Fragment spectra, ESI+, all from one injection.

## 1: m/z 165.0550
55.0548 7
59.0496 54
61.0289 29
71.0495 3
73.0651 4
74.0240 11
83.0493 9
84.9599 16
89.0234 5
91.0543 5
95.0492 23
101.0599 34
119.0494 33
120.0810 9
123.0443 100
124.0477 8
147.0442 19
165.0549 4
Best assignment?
Ion formula C9H9O3+; adduct and structure open. Estimated probability 0.98. Retention time: 0.4 min.
Annotated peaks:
61.0289 C2H5O2+ (loss of C7H4O)
83.0493 C5H7O+ (loss of C4H2O2)
89.0234 C3H5O3+ (loss of C6H4)
91.0543 C7H7+ (loss of C2H2O3)
95.0492 C6H7O+ (loss of C3H2O2)
119.0494 C8H7O+ (loss of CH2O2)
123.0443 C7H7O2+ (loss of C2H2O)
147.0442 C9H7O2+ (loss of H2O)
165.0549 C9H9O3+ (precursor)

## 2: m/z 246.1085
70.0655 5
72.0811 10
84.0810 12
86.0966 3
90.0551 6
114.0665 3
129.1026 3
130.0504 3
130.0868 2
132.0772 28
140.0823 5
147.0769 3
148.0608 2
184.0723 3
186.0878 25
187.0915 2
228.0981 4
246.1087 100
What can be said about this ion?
Ion formula C9H16N3O5+; adduct and structure open. Estimated probability 0.97. Retention time: 0.3 min.
Annotated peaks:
70.0655 C4H8N+ (loss of C5H8N2O5)
72.0811 C4H10N+ (loss of C5H6N2O5)
84.0810 C5H10N+ (loss of C4H6N2O5)
86.0966 C5H12N+ (loss of C4H4N2O5)
90.0551 C3H8NO2+ (loss of C6H8N2O3)
114.0665 C4H8N3O+ (loss of C5H8O4)
129.1026 C6H13N2O+ (loss of C3H3NO4)
130.0504 C5H8NO3+ (loss of C4H8N2O2)
130.0868 C6H12NO2+ (loss of C3H4N2O3)
132.0772 C4H10N3O2+ (loss of C5H6O3)
140.0823 C6H10N3O+ (loss of C3H6O4)
147.0769 C5H11N2O3+ (loss of C4H5NO2)
148.0608 C5H10NO4+ (loss of C4H6N2O)
184.0723 C7H10N3O3+ (loss of C2H6O2)
186.0878 C7H12N3O3+ (loss of C2H4O2)
228.0981 C9H14N3O4+ (loss of H2O)
246.1087 C9H16N3O5+ (precursor)

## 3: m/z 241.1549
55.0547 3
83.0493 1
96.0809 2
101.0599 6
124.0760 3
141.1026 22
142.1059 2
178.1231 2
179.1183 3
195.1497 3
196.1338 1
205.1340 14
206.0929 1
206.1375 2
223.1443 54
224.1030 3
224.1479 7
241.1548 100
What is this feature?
Ion formula C12H21N2O3+; adduct and structure open. Estimated probability 0.99. Retention time: 0.4 min.
Annotated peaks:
55.0547 C4H7+ (loss of C8H14N2O3)
96.0809 C6H10N+ (loss of C6H11NO3)
101.0599 C5H9O2+ (loss of C7H12N2O)
124.0760 C7H10NO+ (loss of C5H11NO2)
141.1026 C7H13N2O+ (loss of C5H8O2)
179.1183 C10H15N2O+ (loss of C2H6O2)
195.1497 C11H19N2O+ (loss of CH2O2)
205.1340 C12H17N2O+ (loss of 2 H2O)
223.1443 C12H19N2O2+ (loss of H2O)
241.1548 C12H21N2O3+ (precursor)
Structure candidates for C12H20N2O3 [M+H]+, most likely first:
O=C(O)CCCCN1CCCC2C(=O)NCC21 (18%)
something else (82%)

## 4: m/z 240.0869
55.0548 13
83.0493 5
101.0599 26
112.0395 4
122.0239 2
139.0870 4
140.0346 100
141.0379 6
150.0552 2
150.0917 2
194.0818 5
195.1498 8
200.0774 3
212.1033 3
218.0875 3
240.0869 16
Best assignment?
Ion C11H14NO5+, likely [M+H]+ of C11H13NO5; structure open. Class: Pyridines and derivatives. Estimated probability 0.96. Retention time: 0.4 min.
Annotated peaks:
55.0548 C4H7+ (loss of C7H7NO5)
83.0493 C5H7O+ (loss of C6H7NO4)
101.0599 C5H9O2+ (loss of C6H5NO3)
112.0395 C5H6NO2+ (loss of C6H8O3)
140.0346 C6H6NO3+ (loss of C5H8O2)
194.0818 C10H12NO3+ (loss of CH2O2)
240.0869 C11H14NO5+ (precursor)

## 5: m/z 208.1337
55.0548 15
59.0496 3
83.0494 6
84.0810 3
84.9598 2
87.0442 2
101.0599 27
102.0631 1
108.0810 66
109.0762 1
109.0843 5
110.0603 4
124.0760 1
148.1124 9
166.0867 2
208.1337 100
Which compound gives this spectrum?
Ion formula C12H18NO2+; adduct and structure open. Estimated probability 1.00. Retention time: 0.6 min.
Annotated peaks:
55.0548 C4H7+ (loss of C8H11NO2)
59.0496 C3H7O+ (loss of C9H11NO)
83.0494 C5H7O+ (loss of C7H11NO)
84.0810 C5H10N+ (loss of C7H8O2)
101.0599 C5H9O2+ (loss of C7H9N)
108.0810 C7H10N+ (loss of C5H8O2)
110.0603 C6H8NO+ (loss of C6H10O)
148.1124 C10H14N+ (loss of C2H4O2)
208.1337 C12H18NO2+ (precursor)

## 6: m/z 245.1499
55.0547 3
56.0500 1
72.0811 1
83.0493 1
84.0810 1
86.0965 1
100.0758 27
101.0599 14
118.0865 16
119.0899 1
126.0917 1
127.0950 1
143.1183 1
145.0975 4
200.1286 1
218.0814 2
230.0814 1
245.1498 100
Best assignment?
Ion formula C11H21N2O4+; adduct and structure open. Estimated probability 0.98. Retention time: 0.5 min.
Annotated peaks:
55.0547 C4H7+ (loss of C7H14N2O4)
72.0811 C4H10N+ (loss of C7H11NO4)
83.0493 C5H7O+ (loss of C6H14N2O3)
100.0758 C5H10NO+ (loss of C6H11NO3)
101.0599 C5H9O2+ (loss of C6H12N2O2)
118.0865 C5H12NO2+ (loss of C6H9NO2)
145.0975 C6H13N2O2+ (loss of C5H8O2)
245.1498 C11H21N2O4+ (precursor)

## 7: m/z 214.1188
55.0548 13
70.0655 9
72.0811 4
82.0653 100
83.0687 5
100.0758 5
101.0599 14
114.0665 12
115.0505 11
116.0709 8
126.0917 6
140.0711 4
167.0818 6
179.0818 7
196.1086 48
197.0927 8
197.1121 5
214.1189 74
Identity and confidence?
Ion formula C9H16N3O3+; adduct and structure open. Estimated probability 0.99. Retention time: 0.3 min.
Annotated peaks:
55.0548 C4H7+ (loss of C5H9N3O3)
70.0655 C4H8N+ (loss of C5H8N2O3)
72.0811 C4H10N+ (loss of C5H6N2O3)
82.0653 C5H8N+ (loss of C4H8N2O3)
100.0758 C5H10NO+ (loss of C4H6N2O2)
101.0599 C5H9O2+ (loss of C4H7N3O)
114.0665 C4H8N3O+ (loss of C5H8O2)
115.0505 C4H7N2O2+ (loss of C5H9NO)
116.0709 C5H10NO2+ (loss of C4H6N2O)
126.0917 C7H12NO+ (loss of C2H4N2O2)
140.0711 C7H10NO2+ (loss of C2H6N2O)
167.0818 C8H11N2O2+ (loss of CH5NO)
179.0818 C9H11N2O2+ (loss of H2O + NH3)
196.1086 C9H14N3O2+ (loss of H2O)
197.0927 C9H13N2O3+ (loss of NH3)
214.1189 C9H16N3O3+ (precursor)

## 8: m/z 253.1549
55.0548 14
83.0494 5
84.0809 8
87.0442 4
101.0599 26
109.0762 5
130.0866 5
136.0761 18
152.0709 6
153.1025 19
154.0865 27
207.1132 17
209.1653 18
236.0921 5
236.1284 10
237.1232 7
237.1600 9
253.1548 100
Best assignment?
Ion formula probably C13H21N2O3+. Estimated probability 0.81. Retention time: 0.6 min.
Annotated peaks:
55.0548 C4H7+ (loss of C9H14N2O3)
83.0494 C5H7O+ (loss of C8H14N2O2)
84.0809 C5H10N+ (loss of C8H11NO3)
87.0442 C4H7O2+ (loss of C9H14N2O)
101.0599 C5H9O2+ (loss of C8H12N2O)
109.0762 C6H9N2+ (loss of C7H12O3)
130.0866 C6H12NO2+ (loss of C7H9NO)
136.0761 C8H10NO+ (loss of C5H11NO2)
152.0709 C8H10NO2+ (loss of C5H11NO)
153.1025 C8H13N2O+ (loss of C5H8O2)
154.0865 C8H12NO2+ (loss of C5H9NO)
207.1132 C11H15N2O2+ (loss of C2H6O)
209.1653 C12H21N2O+ (loss of CO2)
236.1284 C13H18NO3+ (loss of NH3)
237.1232 C12H17N2O3+ (loss of CH4)
253.1548 C13H21N2O3+ (precursor)

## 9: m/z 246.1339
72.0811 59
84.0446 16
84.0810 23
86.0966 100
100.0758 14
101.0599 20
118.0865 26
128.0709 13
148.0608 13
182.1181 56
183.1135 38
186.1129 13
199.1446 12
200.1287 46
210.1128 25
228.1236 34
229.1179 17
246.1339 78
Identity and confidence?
Ion formula C11H20NO5+; adduct and structure open. Estimated probability 1.00. Retention time: 0.4 min.
Annotated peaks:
72.0811 C4H10N+ (loss of C7H10O5)
84.0446 C4H6NO+ (loss of C7H14O4)
84.0810 C5H10N+ (loss of C6H10O5)
86.0966 C5H12N+ (loss of C6H8O5)
100.0758 C5H10NO+ (loss of C6H10O4)
101.0599 C5H9O2+ (loss of C6H11NO3)
118.0865 C5H12NO2+ (loss of C6H8O3)
128.0709 C6H10NO2+ (loss of C5H10O3)
148.0608 C5H10NO4+ (loss of C6H10O)
182.1181 C10H16NO2+ (loss of CH2O2 + H2O)
186.1129 C9H16NO3+ (loss of C2H4O2)
200.1287 C10H18NO3+ (loss of CH2O2)
210.1128 C11H16NO3+ (loss of 2 H2O)
228.1236 C11H18NO4+ (loss of H2O)
246.1339 C11H20NO5+ (precursor)

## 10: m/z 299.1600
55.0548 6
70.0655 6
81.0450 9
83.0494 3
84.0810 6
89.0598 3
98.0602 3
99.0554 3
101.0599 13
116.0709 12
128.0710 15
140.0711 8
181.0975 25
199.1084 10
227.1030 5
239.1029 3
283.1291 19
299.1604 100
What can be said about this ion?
C14H23N2O5+ fits the precursor and fragments; [M+H]+ of C14H22N2O5. Structure not assigned. Retention time: 0.5 min.
Annotated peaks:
55.0548 C4H7+
70.0655 C4H8N+
81.0450 C4H5N2+
84.0810 C5H10N+
89.0598 C4H9O2+
98.0602 C5H8NO+
99.0554 C4H7N2O+
101.0599 C5H9O2+ (loss of C9H14N2O3)
116.0709 C5H10NO2+ (loss of C9H13NO3)
128.0710 C6H10NO2+ (loss of C8H13NO3)
140.0711 C7H10NO2+ (loss of C7H13NO3)
181.0975 C9H13N2O2+ (loss of C5H10O3)
199.1084 C9H15N2O3+ (loss of C5H8O2)
227.1030 C10H15N2O4+ (loss of C4H8O)
239.1029 C11H15N2O4+ (loss of C3H8O)
283.1291 C13H19N2O5+ (loss of CH4)
299.1604 C14H23N2O5+ (precursor)

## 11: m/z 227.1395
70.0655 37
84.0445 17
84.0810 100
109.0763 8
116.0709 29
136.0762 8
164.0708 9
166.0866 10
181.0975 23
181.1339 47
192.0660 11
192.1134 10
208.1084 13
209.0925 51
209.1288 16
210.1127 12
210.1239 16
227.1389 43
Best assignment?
Ion C11H19N2O3+, likely [M+H]+ of C11H18N2O3; structure open. Class: Carboxylic acids and derivatives. Estimated probability 0.94. Retention time: 0.6 min.
Annotated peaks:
70.0655 C4H8N+ (loss of C7H11NO3)
84.0445 C4H6NO+ (loss of C7H13NO2)
84.0810 C5H10N+ (loss of C6H9NO3)
109.0763 C6H9N2+ (loss of C5H10O3)
116.0709 C5H10NO2+ (loss of C6H9NO)
136.0762 C8H10NO+ (loss of C3H9NO2)
164.0708 C9H10NO2+ (loss of C2H9NO)
166.0866 C9H12NO2+ (loss of C2H7NO)
181.0975 C9H13N2O2+ (loss of C2H6O)
181.1339 C10H17N2O+ (loss of CH2O2)
209.1288 C11H17N2O2+ (loss of H2O)
210.1127 C11H16NO3+ (loss of NH3)
227.1389 C11H19N2O3+ (precursor)

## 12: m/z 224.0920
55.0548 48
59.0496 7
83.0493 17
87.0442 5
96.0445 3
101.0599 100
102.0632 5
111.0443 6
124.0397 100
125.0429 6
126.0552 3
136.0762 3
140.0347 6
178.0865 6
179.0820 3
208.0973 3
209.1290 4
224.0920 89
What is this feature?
Ion C11H14NO4+, likely [M]+ of C11H14NO4; structure open. Estimated probability 0.80. Retention time: 0.3 min.
Annotated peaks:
55.0548 C4H7+ (loss of C7H7NO4)
59.0496 C3H7O+ (loss of C8H7NO3)
83.0493 C5H7O+ (loss of C6H7NO3)
87.0442 C4H7O2+ (loss of C7H7NO2)
101.0599 C5H9O2+ (loss of C6H5NO2)
111.0443 C6H7O2+ (loss of C5H7NO2)
124.0397 C6H6NO2+ (loss of C5H8O2)
140.0347 C6H6NO3+ (loss of C5H8O)
178.0865 C10H12NO2+ (loss of CH2O2)
224.0920 C11H14NO4+ (precursor)
Structure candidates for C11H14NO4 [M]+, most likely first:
O=C(O)CCCC[n+]1cccc(C(=O)O)c1 (in silico) (16%)
something else (84%)

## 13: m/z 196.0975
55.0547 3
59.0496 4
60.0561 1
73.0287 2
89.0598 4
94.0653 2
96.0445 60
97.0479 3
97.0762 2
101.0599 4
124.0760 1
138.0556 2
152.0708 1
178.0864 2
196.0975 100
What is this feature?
Ion formula C10H14NO3+; adduct and structure open. Estimated probability 0.99. Retention time: 0.6 min.
Annotated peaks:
55.0547 C4H7+ (loss of C6H7NO3)
59.0496 C3H7O+ (loss of C7H7NO2)
89.0598 C4H9O2+ (loss of C6H5NO)
96.0445 C5H6NO+ (loss of C5H8O2)
101.0599 C5H9O2+ (loss of C5H5NO)
196.0975 C10H14NO3+ (precursor)

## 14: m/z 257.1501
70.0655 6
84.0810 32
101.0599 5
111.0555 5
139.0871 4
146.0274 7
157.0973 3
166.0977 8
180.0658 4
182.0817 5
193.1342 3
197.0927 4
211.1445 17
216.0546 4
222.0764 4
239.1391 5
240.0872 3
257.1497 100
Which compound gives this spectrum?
Ion formula probably C12H21N2O4+. Class: Carboxylic acids and derivatives. Estimated probability 0.77. Retention time: 0.4 min.
Annotated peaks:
70.0655 C4H8N+ (loss of C8H13NO4)
84.0810 C5H10N+ (loss of C7H11NO4)
101.0599 C5H9O2+ (loss of C7H12N2O2)
111.0555 C5H7N2O+ (loss of C7H14O3)
139.0871 C7H11N2O+ (loss of C5H10O3)
157.0973 C7H13N2O2+ (loss of C5H8O2)
180.0658 C9H10NO3+ (loss of C3H11NO)
182.0817 C9H12NO3+ (loss of C3H9NO)
193.1342 C11H17N2O+ (loss of CH2O2 + H2O)
197.0927 C9H13N2O3+ (loss of C3H8O)
211.1445 C11H19N2O2+ (loss of CH2O2)
239.1391 C12H19N2O3+ (loss of H2O)
257.1497 C12H21N2O4+ (precursor)

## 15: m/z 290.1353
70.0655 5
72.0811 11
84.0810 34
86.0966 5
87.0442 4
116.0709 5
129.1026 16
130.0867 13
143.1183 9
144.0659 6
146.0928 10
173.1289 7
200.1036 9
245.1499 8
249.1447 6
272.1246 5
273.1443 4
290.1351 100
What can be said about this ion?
Ion formula probably C11H20N3O6+. Estimated probability 0.63. Retention time: 0.3 min.
Annotated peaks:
70.0655 C4H8N+
72.0811 C4H10N+
84.0810 C5H10N+
86.0966 C5H12N+
87.0442 C4H7O2+
116.0709 C5H10NO2+ (loss of C6H10N2O4)
129.1026 C6H13N2O+ (loss of C5H7NO5)
130.0867 C6H12NO2+ (loss of C5H8N2O4)
143.1183 C7H15N2O+ (loss of C4H5NO5)
144.0659 C6H10NO3+ (loss of C5H10N2O3)
146.0928 C5H12N3O2+ (loss of C6H8O4)
173.1289 C8H17N2O2+ (loss of C3H3NO4)
200.1036 C8H14N3O3+ (loss of C3H6O3)
272.1246 C11H18N3O5+ (loss of H2O)
290.1351 C11H20N3O6+ (precursor)

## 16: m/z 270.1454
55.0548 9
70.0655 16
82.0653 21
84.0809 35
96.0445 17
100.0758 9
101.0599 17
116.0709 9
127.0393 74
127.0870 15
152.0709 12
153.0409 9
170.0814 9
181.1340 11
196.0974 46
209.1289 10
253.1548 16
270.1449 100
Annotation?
Ion formula probably C12H20N3O4+. Estimated probability 0.63. Retention time: 0.5 min.
Annotated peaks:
55.0548 C4H7+
70.0655 C4H8N+
82.0653 C5H8N+ (loss of C7H12N2O4)
84.0809 C5H10N+ (loss of C7H10N2O4)
96.0445 C5H6NO+ (loss of C7H14N2O3)
100.0758 C5H10NO+ (loss of C7H10N2O3)
101.0599 C5H9O2+ (loss of C7H11N3O2)
116.0709 C5H10NO2+ (loss of C7H10N2O2)
127.0393 C6H7O3+ (loss of C6H13N3O)
127.0870 C6H11N2O+ (loss of C6H9NO3)
152.0709 C8H10NO2+ (loss of C4H10N2O2)
170.0814 C8H12NO3+ (loss of C4H8N2O)
181.1340 C10H17N2O+ (loss of C2H3NO3)
196.0974 C10H14NO3+ (loss of C2H6N2O)
209.1289 C11H17N2O2+ (loss of CH3NO2)
270.1449 C12H20N3O4+ (precursor)

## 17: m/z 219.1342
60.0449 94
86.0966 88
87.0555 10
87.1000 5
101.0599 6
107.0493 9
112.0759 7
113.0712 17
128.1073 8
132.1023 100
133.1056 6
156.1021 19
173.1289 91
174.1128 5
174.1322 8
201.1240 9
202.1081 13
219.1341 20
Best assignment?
Ion C9H19N2O4+, likely [M+H]+ of C9H18N2O4; structure open. Class: Carboxylic acids and derivatives. Estimated probability 1.00. Retention time: 0.5 min.
Annotated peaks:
60.0449 C2H6NO+ (loss of C7H13NO3)
86.0966 C5H12N+ (loss of C4H7NO4)
87.0555 C3H7N2O+ (loss of C6H12O3)
101.0599 C5H9O2+ (loss of C4H10N2O2)
107.0493 C7H7O+ (loss of C2H12N2O3)
112.0759 C6H10NO+ (loss of C3H9NO3)
113.0712 C5H9N2O+ (loss of C4H10O3)
128.1073 C7H14NO+ (loss of C2H5NO3)
132.1023 C6H14NO2+ (loss of C3H5NO2)
156.1021 C8H14NO2+ (loss of CH5NO2)
173.1289 C8H17N2O2+ (loss of CH2O2)
174.1128 C8H16NO3+ (loss of CH3NO)
201.1240 C9H17N2O3+ (loss of H2O)
202.1081 C9H16NO4+ (loss of NH3)
219.1341 C9H19N2O4+ (precursor)
Structure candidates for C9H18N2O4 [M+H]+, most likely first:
Ser-Ile, CCC(C)C(NC(=O)C(N)CO)C(=O)O (6%)
Serylleucine, CC(C)CC(NC(=O)C(N)CO)C(=O)O (5%)
something else (89%)

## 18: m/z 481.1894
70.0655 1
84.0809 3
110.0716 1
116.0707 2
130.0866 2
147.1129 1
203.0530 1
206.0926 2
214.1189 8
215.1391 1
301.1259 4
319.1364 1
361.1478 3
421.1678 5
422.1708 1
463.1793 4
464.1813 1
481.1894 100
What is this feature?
Not annotated. Retention time: 0.5 min.

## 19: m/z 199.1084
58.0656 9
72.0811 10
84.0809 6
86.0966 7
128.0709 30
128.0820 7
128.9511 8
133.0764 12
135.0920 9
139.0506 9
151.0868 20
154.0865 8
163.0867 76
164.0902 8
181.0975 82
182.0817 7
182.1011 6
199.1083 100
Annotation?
Ion C9H15N2O3+, likely [M+H]+ of C9H14N2O3; structure open. Estimated probability 0.90. Retention time: 0.4 min.
Annotated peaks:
58.0656 C3H8N+ (loss of C6H7NO3)
72.0811 C4H10N+ (loss of C5H5NO3)
84.0809 C5H10N+ (loss of C4H5NO3)
86.0966 C5H12N+ (loss of C4H3NO3)
128.0709 C6H10NO2+ (loss of C3H5NO)
133.0764 C8H9N2+ (loss of CH6O3)
135.0920 C8H11N2+ (loss of CH2O2 + H2O)
139.0506 C6H7N2O2+ (loss of C3H8O)
151.0868 C8H11N2O+ (loss of CH4O2)
154.0865 C8H12NO2+ (loss of CH3NO)
163.0867 C9H11N2O+ (loss of 2 H2O)
181.0975 C9H13N2O2+ (loss of H2O)
182.0817 C9H12NO3+ (loss of NH3)
199.1083 C9H15N2O3+ (precursor)
Structure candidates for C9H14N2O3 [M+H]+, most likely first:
2-Methyl-3-(2',3',4'-trihydroxybutyl)pyrazine, Cc1nccnc1CC(O)C(O)CO (8%)
4-(6-methylpyrazin-2-yl)butane-1,2,3-triol, Cc1cncc(CC(O)C(O)CO)n1 (4%)
something else (88%)

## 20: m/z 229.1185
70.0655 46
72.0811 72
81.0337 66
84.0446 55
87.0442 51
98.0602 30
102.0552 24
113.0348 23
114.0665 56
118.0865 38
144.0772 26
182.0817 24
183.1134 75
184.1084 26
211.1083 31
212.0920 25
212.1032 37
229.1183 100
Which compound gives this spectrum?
Ion formula probably C10H17N2O4+. Estimated probability 0.77. Retention time: 0.4 min.
Annotated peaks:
70.0655 C4H8N+ (loss of C6H9NO4)
72.0811 C4H10N+ (loss of C6H7NO4)
81.0337 C5H5O+ (loss of C5H12N2O3)
84.0446 C4H6NO+ (loss of C6H11NO3)
87.0442 C4H7O2+ (loss of C6H10N2O2)
98.0602 C5H8NO+ (loss of C5H9NO3)
102.0552 C4H8NO2+ (loss of C6H9NO2)
113.0348 C4H5N2O2+ (loss of C6H12O2)
118.0865 C5H12NO2+ (loss of C5H5NO2)
182.0817 C9H12NO3+ (loss of CH5NO)
183.1134 C9H15N2O2+ (loss of CH2O2)
211.1083 C10H15N2O3+ (loss of H2O)
212.0920 C10H14NO4+ (loss of NH3)
229.1183 C10H17N2O4+ (precursor)

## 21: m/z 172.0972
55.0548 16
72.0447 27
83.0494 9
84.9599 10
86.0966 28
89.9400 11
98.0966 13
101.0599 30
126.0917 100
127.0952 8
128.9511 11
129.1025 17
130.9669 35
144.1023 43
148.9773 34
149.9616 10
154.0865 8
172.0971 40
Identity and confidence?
Ion formula C8H14NO3+; adduct and structure open. Estimated probability 0.99. Retention time: 0.6 min.
Annotated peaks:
55.0548 C4H7+ (loss of C4H7NO3)
72.0447 C3H6NO+ (loss of C5H8O2)
83.0494 C5H7O+ (loss of C3H7NO2)
86.0966 C5H12N+ (loss of C3H2O3)
98.0966 C6H12N+ (loss of C2H2O3)
101.0599 C5H9O2+ (loss of C3H5NO)
126.0917 C7H12NO+ (loss of CH2O2)
144.1023 C7H14NO2+ (loss of CO)
154.0865 C8H12NO2+ (loss of H2O)
172.0971 C8H14NO3+ (precursor)

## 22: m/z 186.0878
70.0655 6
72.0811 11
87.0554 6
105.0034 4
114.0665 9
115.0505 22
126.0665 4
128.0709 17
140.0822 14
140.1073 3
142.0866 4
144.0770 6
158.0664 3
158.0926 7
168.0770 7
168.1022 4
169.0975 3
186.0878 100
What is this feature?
Ion formula probably C7H12N3O3+. Estimated probability 0.59. Retention time: 0.3 min.
Annotated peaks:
70.0655 C4H8N+ (loss of C3H4N2O3)
72.0811 C4H10N+ (loss of C3H2N2O3)
87.0554 C3H7N2O+ (loss of C4H5NO2)
114.0665 C4H8N3O+ (loss of C3H4O2)
115.0505 C4H7N2O2+ (loss of C3H5NO)
126.0665 C5H8N3O+ (loss of C2H4O2)
128.0709 C6H10NO2+ (loss of CH2N2O)
140.0822 C6H10N3O+ (loss of CH2O2)
144.0770 C5H10N3O2+ (loss of C2H2O)
158.0926 C6H12N3O2+ (loss of CO)
168.0770 C7H10N3O2+ (loss of H2O)
186.0878 C7H12N3O3+ (precursor)

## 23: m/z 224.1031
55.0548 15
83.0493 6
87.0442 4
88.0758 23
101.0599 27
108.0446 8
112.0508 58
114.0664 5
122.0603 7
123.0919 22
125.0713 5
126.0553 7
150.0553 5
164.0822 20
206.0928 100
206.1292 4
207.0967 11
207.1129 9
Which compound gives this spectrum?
Ion C10H14N3O3+, likely [M+H]+ of C10H13N3O3; structure open. Estimated probability 0.80. Retention time: 0.5 min.
Annotated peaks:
55.0548 C4H7+ (loss of C6H7N3O3)
83.0493 C5H7O+ (loss of C5H7N3O2)
87.0442 C4H7O2+ (loss of C6H7N3O)
88.0758 C4H10NO+ (loss of C6H4N2O2)
101.0599 C5H9O2+ (loss of C5H5N3O)
108.0446 C6H6NO+ (loss of C4H8N2O2)
112.0508 C4H6N3O+ (loss of C6H8O2)
114.0664 C4H8N3O+ (loss of C6H6O2)
122.0603 C7H8NO+ (loss of C3H6N2O2)
123.0919 C7H11N2+ (loss of C3H3NO3)
125.0713 C6H9N2O+ (loss of C4H5NO2)
126.0553 C6H8NO2+ (loss of C4H6N2O)
150.0553 C8H8NO2+ (loss of C2H6N2O)
164.0822 C8H10N3O+ (loss of C2H4O2)
206.0928 C10H12N3O2+ (loss of H2O)

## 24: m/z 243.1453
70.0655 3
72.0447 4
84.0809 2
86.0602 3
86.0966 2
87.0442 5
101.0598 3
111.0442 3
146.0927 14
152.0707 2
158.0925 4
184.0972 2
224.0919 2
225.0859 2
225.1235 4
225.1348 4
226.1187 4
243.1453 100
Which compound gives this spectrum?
Ion C10H19N4O3+, likely [M+H]+ of C10H18N4O3; structure open. Estimated probability 0.84. Retention time: 0.5 min.
Annotated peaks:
70.0655 C4H8N+ (loss of C6H11N3O3)
72.0447 C3H6NO+ (loss of C7H13N3O2)
84.0809 C5H10N+ (loss of C5H9N3O3)
86.0602 C4H8NO+ (loss of C6H11N3O2)
86.0966 C5H12N+ (loss of C5H7N3O3)
87.0442 C4H7O2+ (loss of C6H12N4O)
101.0598 C5H9O2+ (loss of C5H10N4O)
111.0442 C6H7O2+ (loss of C4H12N4O)
146.0927 C5H12N3O2+ (loss of C5H7NO)
152.0707 C8H10NO2+ (loss of C2H9N3O)
158.0925 C6H12N3O2+ (loss of C4H7NO)
184.0972 C9H14NO3+ (loss of CH5N3)
225.1348 C10H17N4O2+ (loss of H2O)
226.1187 C10H16N3O3+ (loss of NH3)
243.1453 C10H19N4O3+ (precursor)

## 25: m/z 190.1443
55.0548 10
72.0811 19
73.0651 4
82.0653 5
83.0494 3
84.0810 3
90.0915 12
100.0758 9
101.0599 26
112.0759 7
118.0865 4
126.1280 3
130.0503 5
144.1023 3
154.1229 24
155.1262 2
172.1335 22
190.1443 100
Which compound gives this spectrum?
Ion C9H20NO3+, likely [M+H]+ of C9H19NO3; structure open. Estimated probability 0.99. Retention time: 0.4 min.
Annotated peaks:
55.0548 C4H7+ (loss of C5H13NO3)
72.0811 C4H10N+ (loss of C5H10O3)
73.0651 C4H9O+ (loss of C5H11NO2)
82.0653 C5H8N+ (loss of C4H12O3)
83.0494 C5H7O+ (loss of C4H13NO2)
84.0810 C5H10N+ (loss of C4H10O3)
90.0915 C4H12NO+ (loss of C5H8O2)
100.0758 C5H10NO+ (loss of C4H10O2)
101.0599 C5H9O2+ (loss of C4H11NO)
112.0759 C6H10NO+ (loss of C3H10O2)
118.0865 C5H12NO2+ (loss of C4H8O)
126.1280 C8H16N+ (loss of CH2O2 + H2O)
144.1023 C7H14NO2+ (loss of C2H6O)
154.1229 C9H16NO+ (loss of 2 H2O)
172.1335 C9H18NO2+ (loss of H2O)
190.1443 C9H20NO3+ (precursor)
Structure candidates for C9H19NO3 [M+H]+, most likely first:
CC(O)C(C)NCCCCC(=O)O (in silico) (8%)
5-(4-hydroxybutylamino)pentanoic acid, O=C(O)CCCCNCCCCO (7%)
something else (85%)

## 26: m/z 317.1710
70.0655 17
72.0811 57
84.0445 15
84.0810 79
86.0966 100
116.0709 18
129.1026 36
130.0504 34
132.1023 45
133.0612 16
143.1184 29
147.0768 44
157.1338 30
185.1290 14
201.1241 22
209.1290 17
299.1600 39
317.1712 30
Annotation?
Ion C14H25N2O6+, likely [M+H]+ of C14H24N2O6; structure open. Estimated probability 0.98. Retention time: 0.4 min.
Annotated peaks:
70.0655 C4H8N+
72.0811 C4H10N+
84.0445 C4H6NO+
84.0810 C5H10N+
86.0966 C5H12N+
116.0709 C5H10NO2+
129.1026 C6H13N2O+ (loss of C8H12O5)
130.0504 C5H8NO3+ (loss of C9H17NO3)
132.1023 C6H14NO2+ (loss of C8H11NO4)
133.0612 C4H9N2O3+ (loss of C10H16O3)
143.1184 C7H15N2O+ (loss of C7H10O5)
147.0768 C5H11N2O3+ (loss of C9H14O3)
157.1338 C8H17N2O+ (loss of C6H8O5)
185.1290 C9H17N2O2+ (loss of C5H8O4)
201.1241 C9H17N2O3+ (loss of C5H8O3)
209.1290 C11H17N2O2+ (loss of C3H8O4)
299.1600 C14H23N2O5+ (loss of H2O)
317.1712 C14H25N2O6+ (precursor)

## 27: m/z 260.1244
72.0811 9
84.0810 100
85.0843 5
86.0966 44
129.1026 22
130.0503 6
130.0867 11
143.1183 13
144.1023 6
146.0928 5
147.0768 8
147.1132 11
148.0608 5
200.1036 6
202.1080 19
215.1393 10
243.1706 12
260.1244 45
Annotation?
Ion C10H18N3O5+, likely [M+H]+ of C10H17N3O5; structure open. Estimated probability 0.91. Retention time: 0.3 min.
Annotated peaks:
72.0811 C4H10N+ (loss of C6H8N2O5)
84.0810 C5H10N+ (loss of C5H8N2O5)
86.0966 C5H12N+ (loss of C5H6N2O5)
129.1026 C6H13N2O+ (loss of C4H5NO4)
130.0503 C5H8NO3+ (loss of C5H10N2O2)
130.0867 C6H12NO2+ (loss of C4H6N2O3)
143.1183 C7H15N2O+ (loss of C3H3NO4)
144.1023 C7H14NO2+ (loss of C3H4N2O3)
146.0928 C5H12N3O2+ (loss of C5H6O3)
147.0768 C5H11N2O3+ (loss of C5H7NO2)
147.1132 C6H15N2O2+ (loss of C4H3NO3)
148.0608 C5H10NO4+ (loss of C5H8N2O)
200.1036 C8H14N3O3+ (loss of C2H4O2)
202.1080 C9H16NO4+ (loss of CH2N2O)
260.1244 C10H18N3O5+ (precursor)

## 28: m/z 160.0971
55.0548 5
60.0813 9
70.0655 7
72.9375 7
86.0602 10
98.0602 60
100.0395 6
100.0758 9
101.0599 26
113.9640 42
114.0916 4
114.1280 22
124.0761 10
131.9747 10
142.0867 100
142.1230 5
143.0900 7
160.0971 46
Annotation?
Ion C7H14NO3+, likely [M+H]+ of C7H13NO3; structure open. Estimated probability 0.93. Retention time: 0.4 min.
Annotated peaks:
55.0548 C4H7+ (loss of C3H7NO3)
60.0813 C3H10N+ (loss of C4H4O3)
70.0655 C4H8N+ (loss of C3H6O3)
86.0602 C4H8NO+ (loss of C3H6O2)
98.0602 C5H8NO+ (loss of C2H6O2)
100.0395 C4H6NO2+ (loss of C3H8O)
100.0758 C5H10NO+ (loss of C2H4O2)
101.0599 C5H9O2+ (loss of C2H5NO)
114.0916 C6H12NO+ (loss of CH2O2)
124.0761 C7H10NO+ (loss of 2 H2O)
142.0867 C7H12NO2+ (loss of H2O)
160.0971 C7H14NO3+ (precursor)
Structure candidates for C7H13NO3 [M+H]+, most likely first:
1-(2,3-dihydroxypropyl)pyrrolidin-2-one, O=C1CCCN1CC(O)CO (in silico) (12%)
something else (88%)

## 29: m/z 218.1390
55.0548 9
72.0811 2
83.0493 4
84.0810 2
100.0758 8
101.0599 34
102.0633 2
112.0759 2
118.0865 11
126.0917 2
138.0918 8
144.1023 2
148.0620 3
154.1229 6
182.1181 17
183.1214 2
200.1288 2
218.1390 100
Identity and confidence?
Ion formula C10H20NO4+; adduct and structure open. Estimated probability 1.00. Retention time: 0.4 min.
Annotated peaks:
55.0548 C4H7+ (loss of C6H13NO4)
72.0811 C4H10N+ (loss of C6H10O4)
83.0493 C5H7O+ (loss of C5H13NO3)
84.0810 C5H10N+ (loss of C5H10O4)
100.0758 C5H10NO+ (loss of C5H10O3)
101.0599 C5H9O2+ (loss of C5H11NO2)
112.0759 C6H10NO+ (loss of C4H10O3)
118.0865 C5H12NO2+ (loss of C5H8O2)
126.0917 C7H12NO+ (loss of C3H8O3)
138.0918 C8H12NO+ (loss of C2H8O3)
144.1023 C7H14NO2+ (loss of C3H6O2)
154.1229 C9H16NO+ (loss of CH2O2 + H2O)
182.1181 C10H16NO2+ (loss of 2 H2O)
200.1288 C10H18NO3+ (loss of H2O)
218.1390 C10H20NO4+ (precursor)

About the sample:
Organism: Homo sapiens
MS platform: Q Exactive
Study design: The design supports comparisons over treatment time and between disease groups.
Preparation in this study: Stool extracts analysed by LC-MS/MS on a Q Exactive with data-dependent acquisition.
Material: feces
Clinical group: inflammatory bowel disease
Time: week 2
Data set: Untargeted Metabolomics Samples UCSD
Accession: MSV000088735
